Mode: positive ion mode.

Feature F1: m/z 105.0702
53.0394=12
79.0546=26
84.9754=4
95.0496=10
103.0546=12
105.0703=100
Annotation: The ion is C8H9+. tR 625 s.
Fragment ions: 53.0394 C4H5+ loss of C4H4; 79.0546 C6H7+ loss of C2H2; 105.0703 precursor

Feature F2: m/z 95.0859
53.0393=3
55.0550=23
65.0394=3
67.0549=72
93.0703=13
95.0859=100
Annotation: The ion is C7H11+. tR 587 s.
Chance of each structure for C7H12O [M+H-H2O]+: 0.13 2E,4Z-Heptadien-1-ol, CCC=CC=CCO; 0.87 none of these
Fragment ions: 53.0393 C4H5+ loss of C3H6; 55.0550 C4H7+ loss of C3H4; 65.0394 C5H5+ loss of C2H6; 67.0549 C5H7+ loss of C2H4; 95.0859 precursor

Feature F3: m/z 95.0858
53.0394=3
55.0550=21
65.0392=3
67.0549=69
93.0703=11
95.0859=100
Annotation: The ion is C7H11+. tR 610 s.
Fragment ions: 53.0394 C4H5+ loss of C3H6; 55.0550 C4H7+ loss of C3H4; 65.0392 C5H5+ loss of C2H6; 67.0549 C5H7+ loss of C2H4; 95.0859 precursor

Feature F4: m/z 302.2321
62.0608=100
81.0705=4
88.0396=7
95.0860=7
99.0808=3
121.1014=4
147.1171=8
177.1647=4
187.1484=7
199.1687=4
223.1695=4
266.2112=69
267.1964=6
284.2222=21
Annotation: Likely formula C16H31NO4 ([M+H]+, ion C16H32NO4+). tR 591 s.
Fragment ions: 62.0608 C2H8NO+; 81.0705 C6H9+; 88.0396 C3H6NO2+; 95.0860 C7H11+; 121.1014 C9H13+ loss of C7H19NO4; 147.1171 C11H15+ loss of C5H17NO4; 187.1484 C14H19+ loss of C2H13NO4; 223.1695 C14H23O2+ loss of C2H9NO2; 267.1964 C16H27O3+ loss of H2O + NH3; 284.2222 C16H30NO3+ loss of H2O

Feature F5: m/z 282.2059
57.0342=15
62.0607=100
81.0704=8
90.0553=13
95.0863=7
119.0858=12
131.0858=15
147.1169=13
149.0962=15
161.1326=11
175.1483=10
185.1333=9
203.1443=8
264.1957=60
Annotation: The ion is C16H28NO3+. tR 625 s.
Fragment ions: 57.0342 C3H5O+; 62.0607 C2H8NO+; 81.0704 C6H9+; 90.0553 C3H8NO2+ loss of C13H20O; 95.0863 C7H11+ loss of C9H17NO3; 119.0858 C9H11+ loss of C7H17NO3; 131.0858 C10H11+ loss of C6H17NO3; 147.1169 C11H15+ loss of C5H13NO3; 149.0962 C10H13O+ loss of C6H15NO2; 161.1326 C12H17+ loss of C4H11NO3; 175.1483 C13H19+ loss of C3H9NO3; 185.1333 C14H17+ loss of C2H11NO3; 203.1443 C14H19O+ loss of C2H9NO2; 264.1957 C16H26NO2+ loss of H2O

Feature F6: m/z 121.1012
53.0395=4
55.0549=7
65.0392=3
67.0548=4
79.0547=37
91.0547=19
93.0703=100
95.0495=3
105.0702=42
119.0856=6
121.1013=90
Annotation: The ion is C9H13+. tR 583 s.
Fragment ions: 55.0549 C4H7+ loss of C5H6; 79.0547 C6H7+ loss of C3H6; 91.0547 C7H7+ loss of C2H6; 93.0703 C7H9+ loss of C2H4; 105.0702 C8H9+ loss of CH4; 121.1013 precursor

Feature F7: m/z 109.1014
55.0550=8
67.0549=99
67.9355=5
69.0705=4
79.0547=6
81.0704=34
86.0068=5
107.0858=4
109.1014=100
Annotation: The ion is C8H13+. tR 619 s.
Fragment ions: 55.0550 C4H7+ loss of C4H6; 67.0549 C5H7+ loss of C3H6; 69.0705 C5H9+ loss of C3H4; 79.0547 C6H7+ loss of C2H6; 81.0704 C6H9+ loss of C2H4; 109.1014 precursor

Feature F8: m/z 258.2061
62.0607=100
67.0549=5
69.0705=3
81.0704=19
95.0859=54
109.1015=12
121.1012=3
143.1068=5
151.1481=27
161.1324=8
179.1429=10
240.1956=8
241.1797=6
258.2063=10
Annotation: Likely formula C14H27NO3 ([M+H]+, ion C14H28NO3+). tR 626 s.
Fragment ions: 62.0607 C2H8NO+ loss of C12H20O2; 67.0549 C5H7+ loss of C9H21NO3; 81.0704 C6H9+ loss of C8H19NO3; 95.0859 C7H11+ loss of C7H17NO3; 109.1015 C8H13+ loss of C6H15NO3; 143.1068 C8H15O2+ loss of C6H13NO; 151.1481 C11H19+ loss of C3H9NO3; 161.1324 C12H17+ loss of C2H11NO3; 179.1429 C12H19O+ loss of C2H9NO2; 240.1956 C14H26NO2+ loss of H2O; 241.1797 C14H25O3+ loss of NH3; 258.2063 precursor

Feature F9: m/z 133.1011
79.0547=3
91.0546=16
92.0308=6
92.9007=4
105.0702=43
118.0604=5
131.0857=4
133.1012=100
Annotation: The ion is C10H13+. tR 621 s.
Fragment ions: 79.0547 C6H7+ loss of C4H6; 91.0546 C7H7+ loss of C3H6; 105.0702 C8H9+ loss of C2H4; 133.1012 precursor

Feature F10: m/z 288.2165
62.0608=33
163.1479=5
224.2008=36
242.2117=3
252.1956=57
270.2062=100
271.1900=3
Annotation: The ion is C15H30NO4+. tR 619 s.
Fragment ions: 62.0608 C2H8NO+; 163.1479 C12H19+ loss of C3H11NO4; 224.2008 C14H26NO+ loss of CH2O2 + H2O; 252.1956 C15H26NO2+ loss of 2 H2O; 270.2062 C15H28NO3+ loss of H2O

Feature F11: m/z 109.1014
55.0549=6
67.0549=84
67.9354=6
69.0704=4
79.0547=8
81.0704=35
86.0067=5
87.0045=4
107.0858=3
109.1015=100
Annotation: The ion is C8H13+. tR 592 s.
Fragment ions: 55.0549 C4H7+ loss of C4H6; 67.0549 C5H7+ loss of C3H6; 69.0704 C5H9+ loss of C3H4; 79.0547 C6H7+ loss of C2H6; 81.0704 C6H9+ loss of C2H4; 109.1015 precursor

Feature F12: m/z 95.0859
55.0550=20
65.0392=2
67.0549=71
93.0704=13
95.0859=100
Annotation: The ion is C7H11+. tR 628 s.
Chance of each structure for C7H12O [M+H-H2O]+: 0.13 2E,4Z-Heptadien-1-ol, CCC=CC=CCO; 0.87 none of these
Fragment ions: 55.0550 C4H7+ loss of C3H4; 67.0549 C5H7+ loss of C2H4; 95.0859 precursor

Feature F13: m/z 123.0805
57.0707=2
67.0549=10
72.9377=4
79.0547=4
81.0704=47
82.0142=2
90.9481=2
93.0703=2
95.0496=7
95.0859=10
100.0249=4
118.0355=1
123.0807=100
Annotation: Likely formula C8H10O ([M+H]+, ion C8H11O+). tR 601 s.
Chance of each structure for C8H10O [M+H]+: 0.07 4-Ethylphenol, CCc1ccc(O)cc1; 0.07 1-Phenylethanol, CC(O)c1ccccc1; 0.04 2-Ethylphenol, CCc1ccccc1O; 0.03 2-Methylbenzyl alcohol, Cc1ccccc1CO; 0.79 none of these
Fragment ions: 57.0707 C4H9+ loss of C4H2O; 67.0549 C5H7+ loss of C3H4O; 79.0547 C6H7+ loss of C2H4O; 81.0704 C6H9+ loss of C2H2O; 95.0496 C6H7O+ loss of C2H4; 95.0859 C7H11+ loss of CO; 123.0807 precursor

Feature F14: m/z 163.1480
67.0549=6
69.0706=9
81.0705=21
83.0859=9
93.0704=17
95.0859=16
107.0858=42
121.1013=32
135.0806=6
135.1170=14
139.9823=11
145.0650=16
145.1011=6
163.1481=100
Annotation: The ion is C12H19+. tR 612 s.
Fragment ions: 67.0549 C5H7+ loss of C7H12; 69.0706 C5H9+ loss of C7H10; 81.0705 C6H9+ loss of C6H10; 83.0859 C6H11+ loss of C6H8; 93.0704 C7H9+ loss of C5H10; 95.0859 C7H11+ loss of C5H8; 107.0858 C8H11+ loss of C4H8; 121.1013 C9H13+ loss of C3H6; 135.1170 C10H15+ loss of C2H4; 163.1481 precursor

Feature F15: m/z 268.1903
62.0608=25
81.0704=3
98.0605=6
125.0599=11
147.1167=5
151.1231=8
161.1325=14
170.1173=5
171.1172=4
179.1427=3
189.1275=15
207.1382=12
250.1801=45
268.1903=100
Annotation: The ion is C15H26NO3+. tR 580 s.
Fragment ions: 62.0608 C2H8NO+; 81.0704 C6H9+ loss of C9H17NO3; 98.0605 C5H8NO+ loss of C10H18O2; 125.0599 C7H9O2+ loss of C8H17NO; 147.1167 C11H15+ loss of C4H11NO3; 161.1325 C12H17+ loss of C3H9NO3; 170.1173 C9H16NO2+ loss of C6H10O; 171.1172 C13H15+ loss of C2H11NO3; 179.1427 C12H19O+ loss of C3H7NO2; 189.1275 C13H17O+ loss of C2H9NO2; 207.1382 C13H19O2+ loss of C2H7NO; 250.1801 C15H24NO2+ loss of H2O; 268.1903 precursor

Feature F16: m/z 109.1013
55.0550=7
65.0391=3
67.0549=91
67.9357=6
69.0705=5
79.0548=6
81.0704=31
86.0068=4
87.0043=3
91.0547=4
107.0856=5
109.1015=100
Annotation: The ion is C8H13+. tR 608 s.
Fragment ions: 55.0550 C4H7+ loss of C4H6; 67.0549 C5H7+ loss of C3H6; 69.0705 C5H9+ loss of C3H4; 79.0548 C6H7+ loss of C2H6; 81.0704 C6H9+ loss of C2H4; 109.1015 precursor

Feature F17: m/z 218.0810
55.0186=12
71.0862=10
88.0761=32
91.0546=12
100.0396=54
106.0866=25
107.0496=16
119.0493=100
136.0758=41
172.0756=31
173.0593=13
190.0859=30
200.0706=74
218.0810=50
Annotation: The ion is C12H12NO3+. tR 603 s.
Fragment ions: 55.0186 C3H3O+ loss of C9H9NO2; 91.0546 C7H7+ loss of C5H5NO3; 100.0396 C4H6NO2+ loss of C8H6O; 107.0496 C7H7O+ loss of C5H5NO2; 119.0493 C8H7O+ loss of C4H5NO2; 136.0758 C8H10NO+ loss of C4H2O2; 172.0756 C11H10NO+ loss of CH2O2; 173.0593 C11H9O2+ loss of CH3NO; 190.0859 C11H12NO2+ loss of CO; 200.0706 C12H10NO2+ loss of H2O; 218.0810 precursor

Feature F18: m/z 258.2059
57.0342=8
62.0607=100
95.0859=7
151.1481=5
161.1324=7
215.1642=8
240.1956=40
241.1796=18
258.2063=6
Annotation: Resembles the [M+H]+ spectrum of N-lauroylethanolamine (CCCCCCCCCCCC(=O)NCCO, m/z 244.2271); the precursor differs by +O -H2. Ion C14H28NO3+, neutral C14H27NO3. The scaffold is a hypothesis. tR 585 s.
Fragment ions: 62.0607 C2H8NO+ loss of C12H20O2; 95.0859 C7H11+ loss of C7H17NO3; 240.1956 C14H26NO2+ loss of H2O; 241.1796 C14H25O3+ loss of NH3; 258.2063 precursor

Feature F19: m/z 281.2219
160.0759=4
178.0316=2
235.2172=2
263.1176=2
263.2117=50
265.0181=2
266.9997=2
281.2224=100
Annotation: The ion is C16H29N2O2+. tR 622 s.
Fragment ions: 235.2172 C15H27N2+ loss of CH2O2; 263.2117 C16H27N2O+ loss of H2O; 281.2224 precursor

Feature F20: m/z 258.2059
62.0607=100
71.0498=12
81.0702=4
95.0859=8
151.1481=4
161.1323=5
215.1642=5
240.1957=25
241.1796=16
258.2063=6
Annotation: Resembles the [M+H]+ spectrum of N-lauroylethanolamine (CCCCCCCCCCCC(=O)NCCO, m/z 244.2271); the precursor differs by +O -H2. Ion C14H28NO3+, neutral C14H27NO3. Reads as CH2 oxidized to a carbonyl. The scaffold is a hypothesis. tR 596 s.
Fragment ions: 62.0607 C2H8NO+ loss of C12H20O2; 71.0498 C4H7O+ loss of C10H21NO2; 81.0702 C6H9+ loss of C8H19NO3; 95.0859 C7H11+ loss of C7H17NO3; 240.1957 C14H26NO2+ loss of H2O; 241.1796 C14H25O3+ loss of NH3; 258.2063 precursor

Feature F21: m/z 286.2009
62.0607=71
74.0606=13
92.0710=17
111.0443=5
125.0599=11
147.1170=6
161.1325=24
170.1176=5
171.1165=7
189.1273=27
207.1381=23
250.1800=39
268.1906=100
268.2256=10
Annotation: The ion is C15H28NO4+. tR 580 s.
Fragment ions: 62.0607 C2H8NO+; 74.0606 C3H8NO+; 92.0710 C3H10NO2+ loss of C12H18O2; 111.0443 C6H7O2+ loss of C9H21NO2; 125.0599 C7H9O2+ loss of C8H19NO2; 147.1170 C11H15+ loss of C4H13NO4; 161.1325 C12H17+ loss of C3H11NO4; 170.1176 C9H16NO2+ loss of C6H12O2; 171.1165 C13H15+ loss of C2H13NO4; 189.1273 C13H17O+ loss of C2H11NO3; 207.1381 C13H19O2+ loss of C2H9NO2; 250.1800 C15H24NO2+ loss of 2 H2O; 268.1906 C15H26NO3+ loss of H2O

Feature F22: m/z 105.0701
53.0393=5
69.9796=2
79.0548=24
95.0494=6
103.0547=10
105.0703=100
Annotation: The ion is C8H9+. tR 582 s.
Fragment ions: 53.0393 C4H5+ loss of C4H4; 79.0548 C6H7+ loss of C2H2; 105.0703 precursor

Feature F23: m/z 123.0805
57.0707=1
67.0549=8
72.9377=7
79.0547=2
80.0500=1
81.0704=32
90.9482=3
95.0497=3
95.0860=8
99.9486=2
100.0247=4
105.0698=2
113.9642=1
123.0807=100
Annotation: The ion is C8H11O+. tR 626 s.
Fragment ions: 57.0707 C4H9+ loss of C4H2O; 67.0549 C5H7+ loss of C3H4O; 79.0547 C6H7+ loss of C2H4O; 81.0704 C6H9+ loss of C2H2O; 95.0497 C6H7O+ loss of C2H4; 95.0860 C7H11+ loss of CO; 105.0698 C8H9+ loss of H2O; 123.0807 precursor

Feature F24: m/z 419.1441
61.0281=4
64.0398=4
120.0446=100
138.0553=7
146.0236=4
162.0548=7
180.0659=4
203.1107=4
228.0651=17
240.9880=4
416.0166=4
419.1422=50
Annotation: No annotation. tR 594 s.

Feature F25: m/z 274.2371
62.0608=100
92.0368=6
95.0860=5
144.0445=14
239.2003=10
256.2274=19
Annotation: Likely formula C15H31NO3 ([M+H]+, ion C15H32NO3+). Class: Organonitrogen compounds. tR 616 s.
Chance of each structure for C15H31NO3 [M+H]+: 0.09 CCCCCCCCCCC(O)CC(=O)NCCO (in silico); 0.09 O=C(CCCCCCCCCCCCO)NCCO (in silico); 0.82 none of these
Fragment ions: 62.0608 C2H8NO+; 95.0860 C7H11+ loss of C8H21NO3; 239.2003 C15H27O2+ loss of H2O + NH3; 256.2274 C15H30NO2+ loss of H2O

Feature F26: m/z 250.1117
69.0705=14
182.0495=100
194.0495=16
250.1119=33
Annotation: Likely formula C11H15N5S ([M+H]+, ion C11H16N5S+). tR 623 s.
Chance of each structure for C11H15N5S [M+H]+: 0.37 N-(3-methylbut-2-enyl)-2-methylsulfanyl-7H-purin-6-amine, CSc1nc(NCC=C(C)C)c2[nH]cnc2n1; 0.63 none of these
Fragment ions: 69.0705 C5H9+ loss of C6H7N5S; 182.0495 C6H8N5S+ loss of C5H8; 194.0495 C7H8N5S+ loss of C4H8; 250.1119 precursor

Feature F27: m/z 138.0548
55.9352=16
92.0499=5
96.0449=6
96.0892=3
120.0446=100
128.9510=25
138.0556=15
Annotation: The ion is C7H8NO2+. tR 594 s.
Fragment ions: 92.0499 C6H6N+ loss of CH2O2; 96.0449 C5H6NO+ loss of C2H2O; 120.0446 C7H6NO+ loss of H2O; 138.0556 precursor

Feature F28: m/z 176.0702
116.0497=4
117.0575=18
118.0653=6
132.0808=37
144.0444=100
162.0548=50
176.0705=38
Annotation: Likely formula C10H9NO2 ([M+H]+, ion C10H10NO2+). Class: Indoles and derivatives. tR 604 s.
Fragment ions: 116.0497 C8H6N+ loss of C2H4O2; 117.0575 C8H7N+•; 118.0653 C8H8N+ loss of C2H2O2; 132.0808 C9H10N+ loss of CO2; 144.0444 C9H6NO+ loss of CH4O; 162.0548 C9H8NO2+ loss of CH2; 176.0705 precursor

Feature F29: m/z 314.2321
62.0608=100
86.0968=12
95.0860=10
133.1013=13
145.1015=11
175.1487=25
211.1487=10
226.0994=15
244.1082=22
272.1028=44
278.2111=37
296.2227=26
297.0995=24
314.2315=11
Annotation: The ion is C17H32NO4+. tR 608 s.
Fragment ions: 62.0608 C2H8NO+; 86.0968 C5H12N+; 95.0860 C7H11+; 133.1013 C10H13+ loss of C7H19NO4; 145.1015 C11H13+ loss of C6H19NO4; 211.1487 C16H19+ loss of CH13NO4; 296.2227 C17H30NO3+ loss of H2O; 314.2315 precursor

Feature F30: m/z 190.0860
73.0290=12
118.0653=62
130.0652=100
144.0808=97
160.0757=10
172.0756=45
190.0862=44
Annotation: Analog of Indolelactic acid (O=C(O)C(O)Cc1c[nH]c2ccccc12); mass difference -15.9949, -O. Likely C11H11NO2, observed as [M+H]+. The scaffold is a hypothesis. tR 616 s.
Fragment ions: 118.0653 C8H8N+ loss of C3H4O2; 130.0652 C9H8N+ loss of C2H4O2; 144.0808 C10H10N+ loss of CH2O2; 160.0757 C10H10NO+ loss of CH2O; 172.0756 C11H10NO+ loss of H2O; 190.0862 precursor

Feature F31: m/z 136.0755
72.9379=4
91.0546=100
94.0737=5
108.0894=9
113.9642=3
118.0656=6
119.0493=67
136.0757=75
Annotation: The ion is C8H10NO+. May be an in-source fragment. tR 603 s.
Fragment ions: 91.0546 C7H7+ loss of CH3NO; 118.0656 C8H8N+ loss of H2O; 119.0493 C8H7O+ loss of NH3; 136.0757 precursor

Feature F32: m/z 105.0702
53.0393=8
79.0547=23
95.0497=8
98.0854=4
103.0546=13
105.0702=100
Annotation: The ion is C8H9+. tR 612 s.
Fragment ions: 53.0393 C4H5+ loss of C4H4; 79.0547 C6H7+ loss of C2H2; 105.0702 precursor

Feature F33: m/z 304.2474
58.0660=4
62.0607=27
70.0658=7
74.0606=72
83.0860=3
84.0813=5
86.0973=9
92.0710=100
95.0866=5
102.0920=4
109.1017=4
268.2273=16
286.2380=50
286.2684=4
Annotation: Likely formula C16H33NO4 ([M+H]+, ion C16H34NO4+). tR 604 s.
Fragment ions: 62.0607 C2H8NO+; 70.0658 C4H8N+; 74.0606 C3H8NO+; 84.0813 C5H10N+; 86.0973 C5H12N+; 92.0710 C3H10NO2+; 95.0866 C7H11+; 102.0920 C5H12NO+; 268.2273 C16H30NO2+ loss of 2 H2O; 286.2380 C16H32NO3+ loss of H2O

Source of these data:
Source: Caenorhabditis elegans
Acquired on: Q Exactive HF
Preparation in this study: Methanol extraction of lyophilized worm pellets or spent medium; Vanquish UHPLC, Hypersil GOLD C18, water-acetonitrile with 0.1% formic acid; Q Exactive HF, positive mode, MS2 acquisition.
Genotype: wild type (N2)
Material: spent medium (exo-metabolome)
Method: MS2 acquisition: top5
Data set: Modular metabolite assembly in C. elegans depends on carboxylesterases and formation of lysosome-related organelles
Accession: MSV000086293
